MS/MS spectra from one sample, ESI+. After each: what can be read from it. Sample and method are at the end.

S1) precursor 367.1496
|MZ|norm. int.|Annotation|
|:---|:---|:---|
|367.150|999|precursor|
|349.177|70||
|349.139|271|C17H21N2O6+ loss of H2O|
|349.102|81||
|349.092|114||
|335.125|209|C16H19N2O6+ loss of CH4O|
|331.118|119||
|331.080|88||
|321.094|132||
|317.116|123||
|307.130|90|C15H19N2O5+ loss of C2H4O2|
|303.120|118|C12H19N2O7+ loss of C5H4|
|303.083|106||
|289.121|89||
|285.112|90||
|271.097|65|C16H15O4+ loss of CH8N2O3|
|257.117|108|C16H17O3+|
|247.096|85|C14H15O4+|
|243.101|97|C15H15O3+|
|229.086|99|C14H13O3+|
|215.107|82|C14H15O2+|
|201.092|84|C13H13O2+|
Annotation: The ion is C17H23N2O7+. This ion alone may not settle the call. Estimated probability 0.92. Elutes at 507 s.

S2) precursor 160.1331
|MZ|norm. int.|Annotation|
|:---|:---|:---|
|160.133|111|precursor|
|143.107|305|C8H15O2+ loss of NH3|
|143.070|56||
|142.123|357|C8H16NO+ loss of H2O|
|129.055|67||
|128.071|81||
|125.096|993|C8H13O+ loss of H2O + NH3|
|114.128|174|C7H16N+ loss of CH2O2|
|114.063|75||
|107.086|303|C8H11+ loss of 2 H2O + NH3|
|100.112|104|C6H14N+ loss of C2H4O2|
|100.076|75|C5H10NO+ loss of C3H8O|
|100.048|105||
|97.101|999|C7H13+ loss of CH5NO2|
|96.089|69||
|90.055|55|C3H8NO2+ loss of C5H10|
|86.060|84|C4H8NO+ loss of C4H10O|
|83.086|438|C6H11+ loss of C2H7NO2|
|81.070|86|C6H9+ loss of C2H9NO2|
|79.054|97|C6H7+ loss of C2H11NO2|
|69.034|70|C4H5O+ loss of C4H13NO|
|55.055|200|C4H7+|
Annotation: The ion is C8H18NO2+. Estimated probability 1.00. Elutes at 507 s.

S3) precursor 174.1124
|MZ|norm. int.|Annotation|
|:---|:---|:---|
|174.112|63|precursor|
|157.086|322|C8H13O3+ loss of NH3|
|156.102|54|C8H14NO2+ loss of H2O|
|146.060|420||
|142.123|427||
|142.087|80|C7H12NO2+ loss of CH4O|
|142.050|71||
|139.112|67||
|139.075|290|C8H11O2+ loss of H2O + NH3|
|125.096|139||
|115.075|101|C6H11O2+ loss of C2H5NO|
|114.055|501|C5H8NO2+ loss of C3H8O|
|111.080|130|C7H11O+ loss of CH5NO2|
|100.076|999|C5H10NO+ loss of C3H6O2|
|97.101|160|C7H13+ loss of CH3NO3|
|97.065|272|C6H9O+ loss of C2H7NO2|
|86.060|115|C4H8NO+ loss of C4H8O2|
|83.085|67|C6H11+ loss of C2H5NO3|
|69.070|83|C5H9+|
|60.045|61|C2H6NO+|
|57.034|68|C3H5O+|
|55.055|50|C4H7+|
Annotation: The ion is C8H16NO3+. Estimated probability 0.99. Elutes at 508 s.

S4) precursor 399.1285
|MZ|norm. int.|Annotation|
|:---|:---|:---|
|382.149|300||
|381.166|411||
|381.120|990||
|363.106|884||
|349.091|309||
|345.098|341|C18H17O7+ loss of 3 H2O|
|335.113|999|C17H19O7+ loss of CH2O2 + H2O|
|335.076|302|C16H15O8+ loss of C2H8O2|
|321.098|450|C16H17O7+ loss of C2H6O3|
|317.101|718|C17H17O6+ loss of CH6O4|
|307.081|303|C15H15O7+ loss of C3H8O3|
|303.086|407|C16H15O6+ loss of C2H8O4|
|299.092|311|C17H15O5+|
|289.106|633||
|275.092|375|C15H15O5+|
|261.076|305|C14H13O5+|
|245.117|299|C15H17O3+|
|243.102|317|C15H15O3+|
|231.102|297|C14H15O3+|
|229.086|370|C14H13O3+|
|215.107|298|C14H15O2+|
|187.076|330|C12H11O2+|
Annotation: C18H23O10+; most likely C18H22O10 as [M+H]+. No structure assigned. Estimated probability 0.94. Elutes at 509 s.

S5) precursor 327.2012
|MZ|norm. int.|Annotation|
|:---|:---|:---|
|327.202|286|precursor|
|177.112|204|C8H17O4+|
|133.086|794|C6H13O3+|
|89.060|999|C4H9O2+|
Annotation: The ion is C14H31O8+. Estimated probability 1.00. Elutes at 510 s.

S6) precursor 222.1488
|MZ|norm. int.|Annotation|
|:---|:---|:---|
|222.149|999|precursor|
|205.123|13|C13H17O2+ loss of NH3|
|204.138|57|C13H18NO+ loss of H2O|
|204.102|37||
|204.066|37||
|194.163|12||
|194.154|19|C12H20NO+ loss of CO|
|194.118|13|C11H16NO2+ loss of C2H4|
|194.081|19||
|190.123|20|C12H16NO+ loss of CH4O|
|190.086|41||
|179.107|25|C11H15O2+ loss of C2H5N|
|176.107|42|C11H14NO+ loss of C2H6O|
|176.071|14||
|162.091|16|C10H12NO+ loss of C3H8O|
|162.055|17||
|150.091|103|C9H12NO+ loss of C4H8O|
|122.097|19|C8H12N+|
|108.081|38|C7H10N+|
|106.065|12|C7H8N+|
|99.044|16|C5H7O2+|
|87.044|74|C4H7O2+|
Annotation: The ion is C13H20NO2+. Estimated probability 0.99. Elutes at 510 s.

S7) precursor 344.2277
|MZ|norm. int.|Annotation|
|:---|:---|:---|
|327.201|969|C14H31O8+ loss of NH3|
|283.175|54|C12H27O7+ (*OCCOCCOCCOCCOCCOCCO)|
|239.149|51|C10H23O6+ (*OCCOCCOCCOCCOCCO)|
|221.139|47||
|177.112|311|C8H17O4+ (*CCOCCOCCOCCO)|
|133.086|921|C6H13O3+ (*CCOCCOCCO)|
|89.060|999|C4H9O2+ (*CCOCCO)|
Annotation: Best structure, with high confidence: heptaethylene glycol, OCCOCCOCCOCCOCCOCCOCCO (C14H30O8, [M+NH4]+). Class: Organooxygen compounds. Estimated probability 0.95. Elutes at 510 s.
Ranked candidates for C14H30O8 [M+NH4]+: heptaethylene glycol, OCCOCCOCCOCCOCCOCCOCCO: 0.95; not listed: 0.05

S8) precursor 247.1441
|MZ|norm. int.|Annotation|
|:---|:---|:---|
|247.144|999|precursor|
|229.134|449|C14H17N2O+ loss of H2O|
|229.097|22||
|218.118|20|C13H16NO2+ loss of CH3N|
|201.139|69|C13H17N2+ loss of CH2O2|
|201.091|19|C13H13O2+ loss of CH6N2|
|201.055|21||
|187.144|26||
|187.075|19|C12H11O2+ loss of C2H8N2|
|169.050|24||
|151.075|19|C9H11O2+ loss of C5H8N2|
|146.118|89||
|115.039|62||
|86.097|22|C5H12N+|
Annotation: The ion is C14H19N2O2+. Estimated probability 0.99. Elutes at 512 s.

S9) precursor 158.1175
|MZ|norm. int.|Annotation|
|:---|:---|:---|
|158.118|102|precursor|
|141.091|112|C8H13O2+ loss of NH3|
|140.115|68||
|140.079|99||
|125.003|49||
|123.080|75|C8H11O+ loss of H2O + NH3|
|122.105|47||
|112.084|59||
|102.091|128||
|98.068|79||
|97.065|67|C6H9O+ loss of C2H7NO|
|95.086|999|C7H11+ loss of CH5NO2|
|94.073|51||
|70.073|58||
|69.070|57|C5H9+ loss of C3H7NO2|
Annotation: C8H16NO2+; most likely C8H12O2 as [M+NH4]+. No structure assigned. Estimated probability 0.99. Elutes at 513 s.

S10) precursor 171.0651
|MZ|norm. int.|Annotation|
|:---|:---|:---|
|171.065|74|precursor|
|157.050|66|C7H9O4+ loss of CH2|
|153.127|54||
|153.091|177||
|139.039|50|C7H7O3+ loss of CH4O|
|135.117|50||
|125.132|44||
|125.096|94||
|111.080|54||
|111.044|121|C6H7O2+ loss of C2H4O2|
|107.086|65||
|97.028|131|C5H5O2+ loss of C3H6O2|
|95.049|999|C6H7O+ loss of C2H4O3|
|93.070|46|C7H9+ loss of CH2O4|
|83.086|56|C6H11+ loss of C2O4|
|69.070|105|C5H9+|
Annotation: C8H11O4+; most likely C8H10O4 as [M+H]+. No structure assigned. Estimated probability 0.85. Elutes at 513 s.

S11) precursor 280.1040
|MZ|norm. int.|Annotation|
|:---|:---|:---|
|280.104|999|precursor|
|248.078|97|C10H10N5O3+ loss of CH4O|
|220.083|366|C9H10N5O2+ loss of C2H4O2|
|206.067|93|C8H8N5O2+ loss of C3H6O2|
|188.057|545|C8H6N5O+ loss of C3H8O3|
|136.062|213|C5H6N5+|
|113.023|53|C5H5O3+|
Annotation: C11H14N5O4+; most likely C11H13N5O4 as [M+H]+. No structure assigned. Class: Carboxylic acids and derivatives. Estimated probability 0.97. Elutes at 515 s.
Ranked candidates for C11H13N5O4 [M+H]+: COC(=O)CC(Nc1ncnc2nc[nH]c12)C(=O)OC (in silico): 0.17; not listed: 0.83

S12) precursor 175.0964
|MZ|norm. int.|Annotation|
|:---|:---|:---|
|175.097|137|precursor|
|157.101|81||
|147.080|88||
|143.070|186|C7H11O3+ loss of CH4O|
|129.055|79|C6H9O3+ loss of C2H6O|
|125.060|999|C7H9O2+ loss of CH6O2|
|119.086|82||
|117.055|158|C5H9O3+ loss of C3H6O|
|115.075|481|C6H11O2+ loss of C2H4O2|
|115.039|654|C5H7O3+ loss of C3H8O|
|111.044|187|C6H7O2+ loss of C2H8O2|
|101.079|180||
|101.060|278|C5H9O2+ loss of C3H6O2|
|100.076|84||
|97.065|267|C6H9O+ loss of C2H6O3|
|87.044|290|C4H7O2+ loss of C4H8O2|
|85.065|113|C5H9O+ loss of C3H6O3|
|83.049|118|C5H7O+ loss of C3H8O3|
|75.044|195|C3H7O2+|
|73.065|104|C4H9O+|
|59.049|72|C3H7O+|
|55.018|79|C3H3O+|
Annotation: C8H15O4+; most likely C8H14O4 as [M+H]+. No structure assigned. Estimated probability 0.83. Elutes at 515 s.

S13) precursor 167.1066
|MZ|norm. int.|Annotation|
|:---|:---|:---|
|167.107|999|precursor|
|149.133|88||
|149.096|580|C10H13O+ loss of H2O|
|149.060|100||
|139.112|146|C9H15O+ loss of CO|
|139.076|111|C8H11O2+ loss of C2H4|
|139.018|73||
|125.096|72|C8H13O+ loss of C2H2O|
|125.060|102|C7H9O2+ loss of C3H6|
|123.117|86|C9H15+ loss of CO2|
|121.101|825|C9H13+ loss of CH2O2|
|121.065|102|C8H9O+ loss of C2H6O|
|109.065|92|C7H9O+ loss of C3H6O|
|107.086|326|C8H11+ loss of C2H4O2|
|107.049|76|C7H7O+ loss of C3H8O|
|105.070|67|C8H9+ loss of C2H6O2|
|97.065|65|C6H9O+ loss of C4H6O|
|95.086|90|C7H11+ loss of C3H4O2|
|93.070|262|C7H9+ loss of C3H6O2|
|81.070|96|C6H9+ loss of C4H6O2|
|79.054|75|C6H7+ loss of C4H8O2|
|69.070|67|C5H9+ loss of C5H6O2|
Annotation: The ion is C10H15O2+. Estimated probability 1.00. Elutes at 516 s.

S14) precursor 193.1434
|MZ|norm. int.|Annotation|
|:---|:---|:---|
|175.148|42||
|175.075|50||
|165.091|43||
|165.055|78||
|147.081|62||
|137.060|90||
|133.028|149||
|117.091|143|C6H13O2+ loss of C3H8O2|
|59.049|999|C3H7O+|
Annotation: C9H21O4+; most likely C9H20O4 as [M+H]+. No structure assigned. Class: Organooxygen compounds. Estimated probability 0.95. Elutes at 516 s.
Ranked candidates for C9H20O4 [M+H]+: 2-[2-(2-hydroxypropoxy)propoxy]propan-1-ol, CC(O)COC(C)COC(C)CO: 0.22; 3-[3-(3-hydroxypropoxy)propoxy]propan-1-ol, OCCCOCCCOCCCO: 0.07; not listed: 0.71

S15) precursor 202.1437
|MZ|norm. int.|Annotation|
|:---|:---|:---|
|202.144|233|precursor|
|184.133|141|C10H18NO2+ loss of H2O|
|184.106|174||
|184.097|176||
|174.092|203||
|170.118|370|C9H16NO2+ loss of CH4O|
|170.081|236||
|167.107|349|C10H15O2+ loss of H2O + NH3|
|156.102|999|C8H14NO2+ loss of C2H6O|
|153.055|132||
|152.108|113|C9H14NO+ loss of CH6O2|
|152.071|329||
|142.087|162|C7H12NO2+ loss of C3H8O|
|141.079|204||
|139.075|286|C8H11O2+ loss of C2H9NO|
|128.071|218|C6H10NO2+ loss of C4H10O|
|124.076|670|C7H10NO+ loss of C3H10O2|
|111.044|100|C6H7O2+ loss of C4H13NO|
|109.101|100|C8H13+ loss of C2H7NO3|
|102.055|120|C4H8NO2+|
|88.039|619|C3H6NO2+|
|86.096|116|C5H12N+|
Annotation: C10H20NO3+; most likely C10H19NO3 as [M+H]+. No structure assigned. Estimated probability 0.86. Elutes at 516 s.

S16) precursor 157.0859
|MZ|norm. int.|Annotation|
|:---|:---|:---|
|157.086|290|precursor|
|139.112|605||
|139.075|799|C8H11O2+ loss of H2O|
|125.060|261|C7H9O2+ loss of CH4O|
|125.023|137||
|121.101|403||
|121.065|118|C8H9O+ loss of 2 H2O|
|111.117|261||
|111.080|670|C7H11O+ loss of CH2O2|
|111.044|98|C6H7O2+ loss of C2H6O|
|97.101|416||
|97.065|999|C6H9O+ loss of C2H4O2|
|97.028|96|C5H5O2+ loss of C3H8O|
|95.086|263|C7H11+ loss of CH2O3|
|93.070|533|C7H9+ loss of CH2O2 + H2O|
|83.086|176|C6H11+ loss of C2H2O3|
|83.049|148|C5H7O+ loss of C3H6O2|
|81.070|245|C6H9+ loss of C2H4O3|
|79.054|183|C6H7+ loss of C2H6O3|
|69.070|802|C5H9+ loss of C3H4O3|
|67.054|67|C5H7+ loss of C3H6O3|
|55.055|256|C4H7+|
Annotation: The ion is C8H13O3+. Estimated probability 0.99. Elutes at 517 s.

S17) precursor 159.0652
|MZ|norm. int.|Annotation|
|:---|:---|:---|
|159.065|460|precursor|
|141.091|376||
|141.055|177|C7H9O3+ loss of H2O|
|131.086|124||
|127.075|170||
|127.039|382|C6H7O3+ loss of CH4O|
|123.081|203||
|113.096|274||
|113.060|552|C6H9O2+ loss of CH2O2|
|99.081|160||
|99.044|999|C5H7O2+ loss of C2H4O2|
|98.036|136||
|97.065|122|C6H9O+ loss of CH2O3|
|96.089|126||
|95.086|627||
|89.060|200|C4H9O2+ loss of C3H2O2|
|85.065|128|C5H9O+ loss of C2H2O3|
|85.028|196|C4H5O2+ loss of C3H6O2|
|81.070|312|C6H9+ loss of CH2O4|
|71.049|351|C4H7O+ loss of C3H4O3|
|57.034|208|C3H5O+|
|55.055|134|C4H7+|
Annotation: The ion is C7H11O4+. Estimated probability 1.00. Elutes at 517 s.

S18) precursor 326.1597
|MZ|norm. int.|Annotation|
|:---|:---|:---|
|326.159|999|precursor|
|308.185|37||
|308.149|48|C16H22NO5+ loss of H2O|
|308.112|123||
|308.076|41||
|294.132|38||
|294.097|54||
|280.116|51||
|266.138|167|C14H20NO4+ loss of C2H4O2|
|262.105|39||
|252.123|59|C13H18NO4+ loss of C3H6O2|
|248.091|40|C13H14NO4+ loss of C3H10O2|
|234.113|64|C13H16NO3+ loss of C3H8O3|
|220.096|43||
|207.102|76|C12H15O3+|
|206.117|41|C12H16NO2+|
|206.081|53|C11H12NO3+|
|202.086|40||
|175.076|53|C11H11O2+|
|174.091|34|C11H12NO+|
|88.039|127|C3H6NO2+|
|85.065|33|C5H9O+|
Annotation: The ion is C16H24NO6+. Estimated probability 0.99. Elutes at 518 s.

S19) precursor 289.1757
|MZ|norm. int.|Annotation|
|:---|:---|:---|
|289.176|164|precursor|
|271.108|239||
|176.092|999|C7H14NO4+|
|159.065|49|C7H11O4+|
|158.081|53|C7H12NO3+|
|144.066|243|C6H10NO3+|
|116.071|128|C5H10NO2+|
|86.096|332|C5H12N+|
|84.044|42|C4H6NO+|
Annotation: C13H25N2O5+; most likely C13H24N2O5 as [M+H]+. No structure assigned. Class: Carboxylic acids and derivatives. Estimated probability 0.98. Elutes at 519 s.

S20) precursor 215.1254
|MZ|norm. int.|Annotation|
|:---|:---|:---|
|215.126|999|precursor|
|197.117|36||
|197.081|47||
|183.066|47||
|179.107|45||
|179.071|39||
|169.086|86||
|169.050|57||
|165.055|39||
|155.070|88||
|155.034|32||
|151.075|48||
|137.060|79||
|127.112|247|C8H15O+ loss of CH5NaO3|
|127.075|44|C7H11O2+ loss of C2H9NaO2|
|123.080|107|C8H11O+ loss of CH9NaO3|
|111.044|34||
|109.101|79|C8H13+|
|109.065|65|C7H9O+|
|97.065|43|C6H9O+|
|95.086|38|C7H11+|
|81.070|33|C6H9+|
Annotation: C9H20NaO4+; most likely C9H20O4 as [M+Na]+. No structure assigned. Class: Organooxygen compounds. This ion alone may not settle the call. Estimated probability 0.91. Elutes at 520 s.

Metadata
Listed for the study as a whole: Synechococcus, environmental samples
Instrument: Q Exactive HF
Preparation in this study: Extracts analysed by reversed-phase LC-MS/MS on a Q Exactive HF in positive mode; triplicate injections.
Method: positive mode LC-MS/MS, Q Exactive HF
Dataset: DOM Interlab-LCMS 2021 - Lab24
